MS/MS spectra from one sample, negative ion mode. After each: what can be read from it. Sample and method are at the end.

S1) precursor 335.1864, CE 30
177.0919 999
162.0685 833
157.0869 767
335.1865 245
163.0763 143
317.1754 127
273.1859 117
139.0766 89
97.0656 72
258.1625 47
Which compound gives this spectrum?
Composition C19H27O5-; not identified further. Confidence 1.00. tR 12.2 min.
Peak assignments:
  97.0656: C6H9O-
  139.0766: C8H11O2-
  157.0869: C8H13O3-
  162.0685: C10H10O2-•
  163.0763: C10H11O2-
  177.0919: C11H13O2-
  273.1859: C18H25O2- (CH2O3 lost)
  317.1754: C19H25O4- (H2O lost)
  335.1865: C19H27O5- (precursor)

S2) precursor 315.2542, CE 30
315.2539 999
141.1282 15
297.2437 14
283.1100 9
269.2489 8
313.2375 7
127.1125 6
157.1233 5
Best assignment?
Composition C18H35O4-; not identified further. Likely class: Fatty Acyls. Confidence 1.00. tR 12.3 min.
Peak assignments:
  127.1125: C8H15O-
  141.1282: C9H17O-
  157.1233: C9H17O2-
  269.2489: C17H33O2- (CH2O2 lost)
  297.2437: C18H33O3- (H2O lost)
  315.2539: C18H35O4- (precursor)

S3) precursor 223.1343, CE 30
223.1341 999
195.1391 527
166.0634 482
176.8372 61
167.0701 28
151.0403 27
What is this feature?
C13H19O3-; most likely C13H20O3 as [M-H]-. No structure assigned. Confidence 0.99. tR 12.2 min.
Peak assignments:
  151.0403: C8H7O3- (C5H12 lost)
  166.0634: C9H10O3-•
  195.1391: C12H19O2- (CO lost)
  223.1341: C13H19O3- (precursor)

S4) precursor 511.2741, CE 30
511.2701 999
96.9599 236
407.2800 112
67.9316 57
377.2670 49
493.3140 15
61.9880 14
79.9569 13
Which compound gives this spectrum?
C27H43O7S-; most likely C27H44O7S as [M-H]-. No structure assigned. Likely class: Steroids and steroid derivatives. Confidence 0.96. tR 12.0 min.
Peak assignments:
  96.9599: HO4S-
  407.2800: C24H39O5-
  511.2701: C27H43O7S- (precursor)
Chance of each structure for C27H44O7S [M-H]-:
  eurysterol B sulfonic acid, CC(C)CC=CC(C)C1CCC2C1(C)CCC1C23CC(O)C2(O)CC(OS(=O)(=O)O)CCC12CO3: 0.34
  CC(C)C(O)C(=O)CC(C)C1CCC2C3CC(O)C4CC(OS(=O)(=O)O)CCC4(C)C3=CCC12C: 0.11
  CC(C)CC(=O)CC(C)(O)C1CCC2C3CC(O)C4CC(OS(=O)(=O)O)CCC4(C)C3=CCC21C: 0.10
  CC(C)CC1OC1C(C)C1CCC2C3=CCC4C(OS(=O)(=O)O)C(O)C(O)CC4(C)C3CCC21C: 0.08
  other: 0.37

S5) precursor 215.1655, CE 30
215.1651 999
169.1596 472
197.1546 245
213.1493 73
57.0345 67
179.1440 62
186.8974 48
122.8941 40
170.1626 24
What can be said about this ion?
Composition C12H23O3-; not identified further. Confidence 1.00. tR 12.5 min.
Peak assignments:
  57.0345: C3H5O-
  169.1596: C11H21O- (CH2O2 lost)
  179.1440: C12H19O- (2 H2O lost)
  197.1546: C12H21O2- (H2O lost)
  215.1651: C12H23O3- (precursor)

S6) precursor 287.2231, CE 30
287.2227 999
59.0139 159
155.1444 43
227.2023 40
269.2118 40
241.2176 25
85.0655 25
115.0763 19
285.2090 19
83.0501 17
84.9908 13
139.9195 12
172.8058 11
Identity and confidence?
Composition C16H31O4-; not identified further. Likely class: Fatty Acyls. Confidence 1.00. tR 12.6 min.
Peak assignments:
  59.0139: C2H3O2-
  83.0501: C5H7O-
  85.0655: C5H9O-
  115.0763: C6H11O2-
  155.1444: C10H19O-
  227.2023: C14H27O2- (C2H4O2 lost)
  241.2176: C15H29O2- (CH2O2 lost)
  269.2118: C16H29O3- (H2O lost)
  287.2227: C16H31O4- (precursor)

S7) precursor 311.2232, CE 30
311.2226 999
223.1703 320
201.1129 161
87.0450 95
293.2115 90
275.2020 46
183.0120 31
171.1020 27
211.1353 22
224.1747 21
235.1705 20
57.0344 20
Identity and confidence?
Composition C18H31O4-; not identified further. Likely class: Fatty Acyls. Confidence 1.00. tR 12.5 min.
Peak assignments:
  57.0344: C3H5O-
  87.0450: C4H7O2-
  171.1020: C9H15O3-
  201.1129: C10H17O4-
  223.1703: C14H23O2- (C4H8O2 lost)
  235.1705: C15H23O2- (C3H8O2 lost)
  275.2020: C18H27O2- (2 H2O lost)
  293.2115: C18H29O3- (H2O lost)
  311.2226: C18H31O4- (precursor)

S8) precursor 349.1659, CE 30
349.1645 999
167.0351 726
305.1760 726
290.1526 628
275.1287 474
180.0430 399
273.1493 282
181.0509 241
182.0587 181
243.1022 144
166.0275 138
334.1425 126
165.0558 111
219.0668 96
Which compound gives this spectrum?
Composition C19H25O6-; not identified further. Likely class: Prenol lipids. Confidence 1.00. tR 12.7 min.
Peak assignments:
  165.0558: C9H9O3-
  166.0275: C8H6O4-•
  167.0351: C8H7O4-
  180.0430: C9H8O4-•
  181.0509: C9H9O4-
  182.0587: C9H10O4-•
  219.0668: C12H11O4-
  243.1022: C15H15O3-
  273.1493: C17H21O3- (C2H4O3 lost)
  275.1287: C16H19O4- (C3H6O2 lost)
  290.1526: C17H22O4-•
  305.1760: C18H25O4- (CO2 lost)
  334.1425: C18H22O6-•
  349.1645: C19H25O6- (precursor)

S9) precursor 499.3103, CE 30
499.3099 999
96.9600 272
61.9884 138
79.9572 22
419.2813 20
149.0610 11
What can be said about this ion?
Composition C27H47O6S-; not identified further. Likely class: Steroids and steroid derivatives. Confidence 0.97. tR 12.1 min.
Peak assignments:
  96.9600: HO4S-
  149.0610: C9H9O2-
  499.3099: C27H47O6S- (precursor)

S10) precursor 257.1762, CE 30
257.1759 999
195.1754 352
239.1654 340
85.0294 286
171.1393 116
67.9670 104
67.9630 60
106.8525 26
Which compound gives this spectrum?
Composition C14H25O4-; not identified further. Confidence 1.00. tR 12.3 min.
Peak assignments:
  85.0294: C4H5O2-
  171.1393: C10H19O2- (C4H6O2 lost)
  195.1754: C13H23O- (CH2O3 lost)
  239.1654: C14H23O3- (H2O lost)
  257.1759: C14H25O4- (precursor)

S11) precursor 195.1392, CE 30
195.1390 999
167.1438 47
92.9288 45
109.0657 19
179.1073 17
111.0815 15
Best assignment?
C12H19O2-; most likely C12H20O2 as [M-H]-. No structure assigned. Confidence 0.99. tR 12.7 min.
Peak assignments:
  109.0657: C7H9O- (C5H10O lost)
  111.0815: C7H11O- (C5H8O lost)
  167.1438: C11H19O- (CO lost)
  179.1073: C11H15O2- (CH4 lost)
  195.1390: C12H19O2- (precursor)

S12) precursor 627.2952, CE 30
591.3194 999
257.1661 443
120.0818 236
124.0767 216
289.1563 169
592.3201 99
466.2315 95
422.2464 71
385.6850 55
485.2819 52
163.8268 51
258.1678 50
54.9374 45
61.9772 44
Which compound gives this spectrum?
C33H44ClN4O6-; most likely C33H44N4O6 as [M+Cl]-. No structure assigned. Likely class: Tetrapyrroles and derivatives. Confidence 0.93. tR 12.4 min.
Peak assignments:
  120.0818: C8H10N-
  124.0767: C7H10NO-
  257.1661: C16H21N2O-
  289.1563: C16H21N2O3-
  422.2464: C24H37ClNO3-
  466.2315: C32H33ClN-
  591.3194: C33H43N4O6- (HCl lost)
Chance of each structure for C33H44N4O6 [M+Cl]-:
  CCC1=C(C)C(Cc2[nH]c(Cc3[nH]c(C=C4NC(=O)C(C)C4CC)c(C)c3CCC(=O)O)c(CCC(=O)O)c2C)NC1=O: 0.24
  CCC1=C(C)C(Cc2[nH]c(Cc3[nH]c(CC4NC(=O)C(CC)=C4C)c(C)c3CCC(=O)O)c(CCC(=O)O)c2C)NC1=O: 0.04
  other: 0.72

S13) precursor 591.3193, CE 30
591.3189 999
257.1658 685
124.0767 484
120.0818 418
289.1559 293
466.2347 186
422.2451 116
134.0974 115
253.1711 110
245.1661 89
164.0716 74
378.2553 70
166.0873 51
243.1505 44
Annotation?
Composition C33H43N4O6-; not identified further. Likely class: Tetrapyrroles and derivatives. Confidence 0.99. tR 12.5 min.
Peak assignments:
  120.0818: C8H10N-
  124.0767: C7H10NO-
  134.0974: C9H12N-
  164.0716: C9H10NO2-
  166.0873: C9H12NO2-
  243.1505: C15H19N2O-
  245.1661: C15H21N2O-
  253.1711: C17H21N2-
  257.1658: C16H21N2O-
  289.1559: C16H21N2O3-
  378.2553: C24H32N3O-
  422.2451: C25H32N3O3-
  466.2347: C26H32N3O5-
  591.3189: C33H43N4O6- (precursor)

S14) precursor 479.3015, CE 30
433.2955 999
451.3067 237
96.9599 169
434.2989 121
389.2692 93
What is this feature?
Composition C27H43O7-; not identified further. Likely class: Steroids and steroid derivatives. Confidence 0.97. tR 12.4 min.
Peak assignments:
  389.2692: C24H37O4- (C3H6O3 lost)
  433.2955: C26H41O5- (CH2O2 lost)
  451.3067: C26H43O6- (CO lost)

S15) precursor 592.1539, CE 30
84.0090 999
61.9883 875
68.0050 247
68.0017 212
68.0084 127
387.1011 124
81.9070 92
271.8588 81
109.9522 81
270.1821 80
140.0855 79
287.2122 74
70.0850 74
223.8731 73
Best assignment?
Unknown. tR 12.9 min.

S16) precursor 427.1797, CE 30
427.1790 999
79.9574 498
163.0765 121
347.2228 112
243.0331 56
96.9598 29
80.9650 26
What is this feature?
C21H31O7S-; most likely C21H32O7S as [M-H]-. No structure assigned. Confidence 0.98. tR 12.1 min.
Peak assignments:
  80.9650: HO3S-
  96.9598: HO4S-
  163.0765: C10H11O2-
  243.0331: C10H11O5S-
  347.2228: C21H31O4- (SO3 lost)
  427.1790: C21H31O7S- (precursor)
Chance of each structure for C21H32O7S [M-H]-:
  Cc1c(C)c2c(c(C)c1OS(=O)(=O)O)CCC(C)(CCCC(C)CCC(=O)O)O2 (in silico): 0.19
  other: 0.81

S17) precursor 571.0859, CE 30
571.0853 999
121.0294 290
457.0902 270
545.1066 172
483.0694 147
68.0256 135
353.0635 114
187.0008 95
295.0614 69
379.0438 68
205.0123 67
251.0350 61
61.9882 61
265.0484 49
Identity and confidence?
Composition C28H20NaO12-; not identified further. Another ion of the same compound would help confirm this. Confidence 0.92. tR 12.3 min.
Peak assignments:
  121.0294: C7H5O2-
  205.0123: C8H6NaO5-
  265.0484: C14H10NaO4-
  295.0614: C17H11O5-
  353.0635: C17H14NaO7-
  379.0438: C18H12NaO8-
  457.0902: C24H18NaO8-
  483.0694: C25H16NaO9- (C3H4O3 lost)
  571.0853: C28H20NaO12- (precursor)

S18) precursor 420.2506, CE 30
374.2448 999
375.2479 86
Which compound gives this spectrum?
Composition C22H34N3O5-; not identified further. Likely class: Benzene and substituted derivatives. Confidence 0.96. tR 12.6 min.
Peak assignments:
  374.2448: C21H32N3O3- (CH2O2 lost)

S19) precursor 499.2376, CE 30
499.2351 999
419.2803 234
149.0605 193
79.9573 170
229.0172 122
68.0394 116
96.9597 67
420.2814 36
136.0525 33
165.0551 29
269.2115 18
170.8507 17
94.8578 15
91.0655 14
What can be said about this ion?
C25H39O8S-; most likely C25H40O8S as [M-H]-. No structure assigned. Confidence 0.98. tR 12.0 min.
Peak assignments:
  96.9597: HO4S-
  136.0525: C8H8O2-•
  149.0605: C9H9O2-
  165.0551: C9H9O3-
  229.0172: C9H9O5S-
  269.2115: C16H29O3-
  419.2803: C25H39O5- (SO3 lost)
  499.2351: C25H39O8S- (precursor)

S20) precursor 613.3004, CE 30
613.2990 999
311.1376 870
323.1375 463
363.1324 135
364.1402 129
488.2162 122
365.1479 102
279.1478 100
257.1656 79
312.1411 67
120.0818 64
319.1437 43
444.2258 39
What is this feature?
C33H42N4NaO6-; most likely C33H44N4O6 as [M+Na-2H]-. No structure assigned. Likely class: Tetrapyrroles and derivatives. Another ion of the same compound would help confirm this. Confidence 0.92. tR 12.4 min.
Peak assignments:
  120.0818: C8H10N-
  257.1656: C16H21N2O-
  279.1478: C16H20N2NaO-
  311.1376: C16H20N2NaO3-
  323.1375: C17H20N2NaO3-
  363.1324: C19H20N2NaO4-
  364.1402: C19H21N2NaO4-•
  365.1479: C19H22N2NaO4-
  444.2258: C25H31N3NaO3-
  488.2162: C26H31N3NaO5-
  613.2990: C33H42N4NaO6- (precursor)

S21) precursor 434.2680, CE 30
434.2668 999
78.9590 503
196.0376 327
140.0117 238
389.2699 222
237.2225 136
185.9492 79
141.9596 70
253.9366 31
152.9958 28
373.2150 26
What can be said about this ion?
Composition C21H41NO6P-; not identified further. Likely class: Glycerophospholipids. Confidence 1.00. tR 13.1 min.
Peak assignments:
  78.9590: O3P-
  140.0117: C2H7NO4P-
  152.9958: C3H6O5P-
  196.0376: C5H11NO5P-
  237.2225: C16H29O-
  373.2150: C19H34O5P- (C2H7NO lost)
  434.2668: C21H41NO6P- (precursor)

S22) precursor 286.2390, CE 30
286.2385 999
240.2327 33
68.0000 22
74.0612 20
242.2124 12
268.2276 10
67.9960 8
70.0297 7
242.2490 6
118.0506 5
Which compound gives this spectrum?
Composition C16H32NO3-; not identified further. Likely class: Carboxylic acids and derivatives. Confidence 1.00. tR 12.1 min.
Peak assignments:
  70.0297: C3H4NO-
  74.0612: C3H8NO-
  118.0506: C4H8NO3-
  240.2327: C15H30NO- (CH2O2 lost)
  242.2124: C14H28NO2- (C2H4O lost)
  242.2490: C15H32NO- (CO2 lost)
  268.2276: C16H30NO2- (H2O lost)
  286.2385: C16H32NO3- (precursor)

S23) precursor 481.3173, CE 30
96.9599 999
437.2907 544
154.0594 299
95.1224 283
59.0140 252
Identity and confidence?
No annotation. tR 12.0 min.

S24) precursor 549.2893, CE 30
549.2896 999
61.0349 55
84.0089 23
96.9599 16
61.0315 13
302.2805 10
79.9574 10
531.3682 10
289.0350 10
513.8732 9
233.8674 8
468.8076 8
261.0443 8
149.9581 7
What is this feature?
Not annotated. tR 12.8 min.

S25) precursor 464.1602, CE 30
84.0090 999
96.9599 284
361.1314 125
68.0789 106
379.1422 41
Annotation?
C19H30NO10S- fits the precursor and fragments; [M-H]- of C19H31NO10S. Structure not assigned. tR 12.7 min.
Peak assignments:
  84.0090: C3H2NO2-
  96.9599: HO4S-
  361.1314: C16H25O7S-
  379.1422: C16H27O8S- (C3H3NO2 lost)

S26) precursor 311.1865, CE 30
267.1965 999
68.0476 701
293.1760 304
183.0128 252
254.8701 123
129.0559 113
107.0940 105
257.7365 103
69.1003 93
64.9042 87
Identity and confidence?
Composition C17H27O5-; not identified further. Confidence 0.97. tR 12.2 min.
Peak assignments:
  129.0559: C6H9O3-
  267.1965: C16H27O3- (CO2 lost)
  293.1760: C17H25O4- (H2O lost)
Chance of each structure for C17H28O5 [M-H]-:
  COC(C)(C)CCCC(C)CC=C(C(=O)O)C(C)=CC(=O)O: 0.20
  other: 0.80

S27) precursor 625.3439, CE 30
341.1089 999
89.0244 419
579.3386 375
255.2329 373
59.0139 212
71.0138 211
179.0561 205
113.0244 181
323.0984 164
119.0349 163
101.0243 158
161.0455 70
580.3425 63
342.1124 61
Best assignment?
Composition C29H53O14-; not identified further. Confidence 1.00. tR 13.2 min.
Peak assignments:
  59.0139: C2H3O2-
  71.0138: C3H3O2-
  89.0244: C3H5O3-
  101.0243: C4H5O3-
  113.0244: C5H5O3-
  119.0349: C4H7O4-
  161.0455: C6H9O5-
  179.0561: C6H11O6-
  255.2329: C16H31O2-
  323.0984: C12H19O10-
  341.1089: C12H21O11-
  579.3386: C28H51O12- (CH2O2 lost)

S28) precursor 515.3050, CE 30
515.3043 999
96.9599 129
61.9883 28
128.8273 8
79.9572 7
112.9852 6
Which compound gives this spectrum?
Composition C27H47O7S-; not identified further. Likely class: Steroids and steroid derivatives. Confidence 0.96. tR 12.4 min.
Peak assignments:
  96.9599: HO4S-
  515.3043: C27H47O7S- (precursor)

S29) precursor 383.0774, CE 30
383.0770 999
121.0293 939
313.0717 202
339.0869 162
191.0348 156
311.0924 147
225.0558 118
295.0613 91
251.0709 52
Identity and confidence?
C20H15O8-; most likely C20H16O8 as [M-H]-. No structure assigned. Confidence 0.96. tR 12.7 min.
Peak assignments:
  121.0293: C7H5O2-
  191.0348: C10H7O4-
  225.0558: C14H9O3-
  251.0709: C16H11O3-
  295.0613: C17H11O5- (C3H4O3 lost)
  311.0924: C18H15O5- (C2O3 lost)
  313.0717: C17H13O6- (C3H2O2 lost)
  339.0869: C19H15O6- (CO2 lost)
  383.0770: C20H15O8- (precursor)
Chance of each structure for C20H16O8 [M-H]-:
  O=C1OCCOC(=O)c2ccc(cc2)C(=O)OCCOC(=O)c2ccc1cc2: 0.34
  O=C1OCCOC(=O)c2ccccc2C(=O)OCCOC(=O)c2ccccc21: 0.15
  O=C1OCCOC(=O)c2cccc(c2)C(=O)OCCOC(=O)c2cccc1c2: 0.09
  other: 0.42

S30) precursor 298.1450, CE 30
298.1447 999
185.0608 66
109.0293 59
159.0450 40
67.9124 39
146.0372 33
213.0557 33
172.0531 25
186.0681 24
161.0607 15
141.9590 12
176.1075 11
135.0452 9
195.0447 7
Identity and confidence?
Composition C18H20NO3-; not identified further. Confidence 1.00. tR 12.0 min.
Peak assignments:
  109.0293: C6H5O2-
  135.0452: C8H7O2-
  146.0372: C9H6O2-•
  159.0450: C10H7O2-
  161.0607: C10H9O2-
  172.0531: C11H8O2-•
  176.1075: C11H14NO-
  185.0608: C12H9O2-
  186.0681: C12H10O2-•
  195.0447: C13H7O2-
  213.0557: C13H9O3- (C5H11N lost)
  298.1447: C18H20NO3- (precursor)

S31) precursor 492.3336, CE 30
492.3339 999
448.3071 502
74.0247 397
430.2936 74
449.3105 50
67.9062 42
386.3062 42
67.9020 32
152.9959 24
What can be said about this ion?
C28H46NO6-; most likely C28H47NO6 as [M-H]-. No structure assigned. Likely class: Steroids and steroid derivatives. Confidence 0.99. tR 12.2 min.
Peak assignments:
  74.0247: C2H4NO2-
  386.3062: C25H40NO2-
  448.3071: C26H42NO5- (C2H4O lost)
  492.3339: C28H46NO6- (precursor)
Chance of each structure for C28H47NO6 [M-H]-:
  Thr-UDCA, CC(O)C(NC(=O)CCC(C)C1CCC2C3C(O)CC4CC(O)CCC4(C)C3CCC12C)C(=O)O: 0.11
  Thr-HDCA, CC(O)C(NC(=O)CCC(C)C1CCC2C3CC(O)C4CC(O)CCC4(C)C3CCC12C)C(=O)O (in silico): 0.03
  other: 0.86

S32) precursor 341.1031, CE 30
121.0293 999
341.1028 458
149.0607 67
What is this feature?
C19H17O6-; most likely C19H18O6 as [M-H]-. No structure assigned. Confidence 0.85. tR 12.8 min.
Peak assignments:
  121.0293: C7H5O2-
  149.0607: C9H9O2-
  341.1028: C19H17O6- (precursor)

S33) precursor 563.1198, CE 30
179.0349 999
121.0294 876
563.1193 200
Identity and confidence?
C29H23O12-; most likely C29H24O12 as [M-H]-. No structure assigned. Confidence 0.76. tR 12.9 min.
Peak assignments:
  121.0294: C7H5O2-
  179.0349: C9H7O4-
  563.1193: C29H23O12- (precursor)

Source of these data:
MS platform: Thermo Scientific Q Exactive Plus
